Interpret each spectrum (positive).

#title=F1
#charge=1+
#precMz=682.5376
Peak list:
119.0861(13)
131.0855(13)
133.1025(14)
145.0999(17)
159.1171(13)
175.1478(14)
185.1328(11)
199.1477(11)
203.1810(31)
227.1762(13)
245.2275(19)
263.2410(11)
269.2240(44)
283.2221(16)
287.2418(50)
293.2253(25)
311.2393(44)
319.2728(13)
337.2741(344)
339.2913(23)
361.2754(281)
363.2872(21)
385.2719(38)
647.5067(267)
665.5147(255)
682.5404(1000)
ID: Lipid: DG 40:8 (C43H68O5, [M+NH4]+). Only the total of carbons and double bonds is known. tR 428 s.
Peaks:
  682.5404 C43H72NO5+ precursor
  665.5147 C43H69O5+ loss of NH3
  647.5067 C43H67O4+ loss of H2O + NH3
  361.2754 C23H37O3+
  339.2913 C21H39O3+
  337.2741 C21H37O3+
  311.2393 C22H31O+
  293.2253 C22H29+
  245.2275 C18H29+
  203.1810 C15H23+
  175.1478 C13H19+

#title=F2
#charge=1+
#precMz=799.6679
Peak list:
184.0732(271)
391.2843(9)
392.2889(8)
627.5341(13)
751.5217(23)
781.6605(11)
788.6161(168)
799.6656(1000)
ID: [M+H]+ of SM 41:2;O2, C46H91N2O6P (rule-based lipid annotation). Sum composition; the individual chains are not resolved. tR 444 s.
Peaks:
  799.6656 C46H92N2O6P+ precursor
  781.6605 C46H90N2O5P+ loss of H2O
  184.0732 C5H15NO4P+

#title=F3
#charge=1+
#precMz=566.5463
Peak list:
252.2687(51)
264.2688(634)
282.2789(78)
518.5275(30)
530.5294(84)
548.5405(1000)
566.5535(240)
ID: C36H71NO3, seen as [M+H]+: Cer 18:1;O2/18:0. Double-bond positions are not determined. Class: ceramide. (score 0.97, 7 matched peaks). tR 446 s.
Peaks:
  566.5535 C36H72NO3+ precursor
  548.5405 C36H70NO2+ loss of H2O
  530.5294 C36H68NO+ loss of 2 H2O
  518.5275 C35H68NO+ loss of CH4O2
  282.2789 C18H36NO+
  264.2688 C18H34N+
  252.2687 C17H34N+

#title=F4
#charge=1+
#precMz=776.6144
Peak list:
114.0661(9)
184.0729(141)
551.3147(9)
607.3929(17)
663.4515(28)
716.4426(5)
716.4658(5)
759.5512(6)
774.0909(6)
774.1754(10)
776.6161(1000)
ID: Fragments are those of a phosphatidylcholine. Mass fits PC 35:0, C43H86NO8P, as [M+H]+. Only the total of carbons and double bonds is known. tR 457 s.
Peaks:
  776.6161 C43H87NO8P+ precursor
  184.0729 C5H15NO4P+

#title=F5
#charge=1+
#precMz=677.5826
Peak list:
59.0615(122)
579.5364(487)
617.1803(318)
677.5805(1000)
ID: The ion is C41H77N2O5+. Another ion of the same compound would help confirm this. Confidence 0.94. tR 461 s.
Peaks:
  677.5805 C41H77N2O5+ precursor
  579.5364 C37H71O4+ loss of C4H6N2O
  59.0615 C2H7N2+

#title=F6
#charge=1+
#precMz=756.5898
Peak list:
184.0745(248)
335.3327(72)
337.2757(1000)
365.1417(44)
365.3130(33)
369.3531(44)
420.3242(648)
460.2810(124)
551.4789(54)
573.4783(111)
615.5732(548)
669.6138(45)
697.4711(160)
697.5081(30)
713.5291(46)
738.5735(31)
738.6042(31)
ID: The ion is C43H83NO7P+. Likely class: Glycerophospholipids. Confidence 1.00. tR 474 s.
Peaks:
  615.5732 C41H75O3+
  573.4783 C36H63NO4+•
  551.4789 C31H68O5P+
  460.2810 C23H43NO6P+
  420.3242 C22H47NO4P+
  369.3531 C27H45+
  337.2757 C21H37O3+
  335.3327 C23H43O+
  184.0745 C5H15NO4P+

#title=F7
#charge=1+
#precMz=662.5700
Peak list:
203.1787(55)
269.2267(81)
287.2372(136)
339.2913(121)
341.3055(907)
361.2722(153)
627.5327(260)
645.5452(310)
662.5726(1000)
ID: Head-group and chain ions give diacylglycerol: DG 18:0_20:4, C41H72O5, [M+NH4]+. Chain lengths come from the fragments; sn-positions and double-bond positions are open. tR 481 s.
Peaks:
  662.5726 C41H76NO5+ precursor
  645.5452 C41H73O5+ loss of NH3
  627.5327 C41H71O4+ loss of H2O + NH3
  361.2722 C23H37O3+
  341.3055 C21H41O3+
  339.2913 C21H39O3+
  287.2372 C20H31O+
  269.2267 C20H29+
  203.1787 C15H23+

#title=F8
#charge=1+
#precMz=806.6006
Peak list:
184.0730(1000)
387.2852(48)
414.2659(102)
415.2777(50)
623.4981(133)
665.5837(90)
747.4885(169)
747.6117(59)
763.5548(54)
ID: Formula only (level 4): ion C47H85NO7P+; adduct uncertain. tR 486 s.
Peaks:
  623.4981 C34H72O7P+
  414.2659 C25H36NO4+
  184.0730 C5H15NO4P+

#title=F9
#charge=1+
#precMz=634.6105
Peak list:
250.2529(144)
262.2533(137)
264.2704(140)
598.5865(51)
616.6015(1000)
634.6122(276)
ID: The ion is C41H80NO3+. Confidence 1.00. tR 494 s.
Peaks:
  634.6122 C41H80NO3+ precursor
  616.6015 C41H78NO2+ loss of H2O
  264.2704 C18H34N+
  262.2533 C18H32N+
  250.2529 C17H32N+

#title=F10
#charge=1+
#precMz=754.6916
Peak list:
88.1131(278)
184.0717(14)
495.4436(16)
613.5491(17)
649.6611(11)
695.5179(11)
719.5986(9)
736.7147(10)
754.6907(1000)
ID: The ion is C46H92NO6+. Confidence 0.90. tR 546 s.
Peaks:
  754.6907 C46H92NO6+ precursor
  495.4436 C31H59O4+

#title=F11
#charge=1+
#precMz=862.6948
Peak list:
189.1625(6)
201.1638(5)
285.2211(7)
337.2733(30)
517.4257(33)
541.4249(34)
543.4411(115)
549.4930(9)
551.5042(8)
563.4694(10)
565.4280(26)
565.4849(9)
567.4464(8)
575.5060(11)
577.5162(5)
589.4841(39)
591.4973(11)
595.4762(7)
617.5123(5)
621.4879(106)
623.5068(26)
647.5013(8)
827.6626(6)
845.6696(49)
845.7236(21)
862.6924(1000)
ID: Level 3: TG 52:9 | C55H88O6 | [M+NH4]+. Sum composition; the individual chains are not resolved. tR 557 s.
Peaks:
  862.6924 C55H92NO6+ precursor
  845.6696 C55H89O6+ loss of NH3
  647.5013 C43H67O4+
  623.5068 C41H67O4+
  621.4879 C41H65O4+
  617.5123 C39H69O5+
  595.4762 C39H63O4+
  591.4973 C37H67O5+
  589.4841 C37H65O5+
  575.5060 C37H67O4+
  565.4849 C35H65O5+
  565.4280 C37H57O4+
  563.4694 C35H63O5+
  551.5042 C35H67O4+
  543.4411 C35H59O4+
  541.4249 C35H57O4+
  517.4257 C33H57O4+
  337.2733 C21H37O3+
  285.2211 C20H29O+
  201.1638 C15H21+

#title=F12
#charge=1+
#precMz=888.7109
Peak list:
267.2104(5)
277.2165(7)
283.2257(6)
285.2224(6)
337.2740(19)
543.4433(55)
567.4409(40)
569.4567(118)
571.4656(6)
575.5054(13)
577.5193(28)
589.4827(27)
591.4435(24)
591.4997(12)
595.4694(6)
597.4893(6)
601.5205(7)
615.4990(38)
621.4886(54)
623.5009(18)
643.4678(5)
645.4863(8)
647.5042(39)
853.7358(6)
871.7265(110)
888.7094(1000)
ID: Level 3: TG 54:10 | C57H90O6 | [M+NH4]+. Only the total of carbons and double bonds is known. tR 564 s.
Peaks:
  888.7094 C57H94NO6+ precursor
  647.5042 C43H67O4+
  645.4863 C43H65O4+
  623.5009 C41H67O4+
  621.4886 C41H65O4+
  615.4990 C39H67O5+
  601.5205 C39H69O4+
  597.4893 C39H65O4+
  595.4694 C39H63O4+
  591.4997 C37H67O5+
  591.4435 C39H59O4+
  589.4827 C37H65O5+
  577.5193 C37H69O4+
  575.5054 C37H67O4+
  569.4567 C37H61O4+
  567.4409 C37H59O4+
  543.4433 C35H59O4+
  337.2740 C21H37O3+
  285.2224 C20H29O+
  283.2257 C17H31O3+
  277.2165 C18H29O2+
  267.2104 C20H27+

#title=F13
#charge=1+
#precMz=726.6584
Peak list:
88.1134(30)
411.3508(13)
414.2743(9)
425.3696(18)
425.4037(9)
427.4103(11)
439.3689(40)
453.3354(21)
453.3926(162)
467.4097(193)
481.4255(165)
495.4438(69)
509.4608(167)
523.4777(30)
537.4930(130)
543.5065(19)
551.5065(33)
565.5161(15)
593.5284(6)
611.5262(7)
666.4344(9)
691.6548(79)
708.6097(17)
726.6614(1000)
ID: The ion is C44H88NO6+. Likely class: Glycerolipids. Confidence 1.00. tR 576 s.
Peaks:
  726.6614 C44H88NO6+ precursor
  551.5065 C35H67O4+
  509.4608 C32H61O4+
  495.4438 C31H59O4+
  481.4255 C30H57O4+
  467.4097 C29H55O4+
  453.3926 C28H53O4+

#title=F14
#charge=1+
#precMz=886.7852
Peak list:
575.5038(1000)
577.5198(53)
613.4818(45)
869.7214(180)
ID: Likely formula C56H100O6 ([M+NH4]+, ion C56H104NO6+). Likely class: Glycerolipids. Confidence 0.99. tR 584 s.
Peaks:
  577.5198 C37H69O4+
  575.5038 C37H67O4+

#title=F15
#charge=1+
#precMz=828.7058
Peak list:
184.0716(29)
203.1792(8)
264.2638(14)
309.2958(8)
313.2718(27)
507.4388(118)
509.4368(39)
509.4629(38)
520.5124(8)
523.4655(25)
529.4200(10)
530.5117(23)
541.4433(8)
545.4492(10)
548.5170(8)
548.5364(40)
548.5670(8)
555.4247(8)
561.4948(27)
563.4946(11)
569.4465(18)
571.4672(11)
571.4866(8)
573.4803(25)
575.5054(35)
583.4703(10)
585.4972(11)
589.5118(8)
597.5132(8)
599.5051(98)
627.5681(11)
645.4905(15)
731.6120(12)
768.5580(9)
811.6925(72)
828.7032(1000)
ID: The ion is C52H94NO6+. Likely class: Glycerolipids. Confidence 0.92. tR 586 s.
Peaks:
  828.7032 C52H94NO6+ precursor
  731.6120 C45H81NO6+•
  627.5681 C42H75O3+
  599.5051 C39H67O4+
  583.4703 C38H63O4+
  575.5054 C37H67O4+
  569.4465 C36H59NO4+•
  520.5124 C34H66NO2+
  509.4629 C35H59NO+•
  509.4368 C35H57O2+
  507.4388 C32H59O4+
  203.1792 C15H23+

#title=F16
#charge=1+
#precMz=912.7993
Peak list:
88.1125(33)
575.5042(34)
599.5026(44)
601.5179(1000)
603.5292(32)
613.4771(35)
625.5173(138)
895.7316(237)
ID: Likely formula C58H102O6 ([M+NH4]+, ion C58H106NO6+). Likely class: Glycerolipids. Confidence 0.98. tR 587 s.
Peaks:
  625.5173 C41H69O4+
  601.5179 C39H69O4+
  599.5026 C39H67O4+

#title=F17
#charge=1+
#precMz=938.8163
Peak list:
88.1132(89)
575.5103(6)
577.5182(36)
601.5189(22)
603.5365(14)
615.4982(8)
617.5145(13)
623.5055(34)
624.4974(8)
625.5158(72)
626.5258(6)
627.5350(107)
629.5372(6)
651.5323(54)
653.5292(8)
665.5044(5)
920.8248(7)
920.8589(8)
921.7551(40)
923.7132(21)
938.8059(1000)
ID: The ion is C60H108NO6+. Likely class: Glycerolipids. Confidence 0.98. tR 589 s.
Peaks:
  651.5323 C43H71O4+
  627.5350 C41H71O4+
  624.4974 C40H66NO4+
  623.5055 C41H67O4+
  617.5145 C39H69O5+
  615.4982 C39H67O5+
  603.5365 C39H71O4+
  601.5189 C39H69O4+
  577.5182 C37H69O4+

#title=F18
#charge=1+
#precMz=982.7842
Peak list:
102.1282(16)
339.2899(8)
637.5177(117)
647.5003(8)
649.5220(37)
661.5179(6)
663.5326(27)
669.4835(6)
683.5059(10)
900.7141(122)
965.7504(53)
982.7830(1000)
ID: The ion is C64H104NO6+. Likely class: Glycerolipids. Confidence 0.94. tR 600 s.
Peaks:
  982.7830 C64H104NO6+ precursor
  900.7141 C58H94NO6+ loss of C6H10
  683.5059 C46H67O4+
  663.5326 C44H71O4+
  661.5179 C44H69O4+
  649.5220 C43H69O4+
  647.5003 C43H67O4+
  637.5177 C42H69O4+
  339.2899 C21H39O3+

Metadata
Organism or sample type: Rattus norvegicus
Sample: sex: Male; time: 4 week of age; material: plasma; treatment: untrained control; strain: low capacity runner (LCR); method: RP LC-QTOF
Title: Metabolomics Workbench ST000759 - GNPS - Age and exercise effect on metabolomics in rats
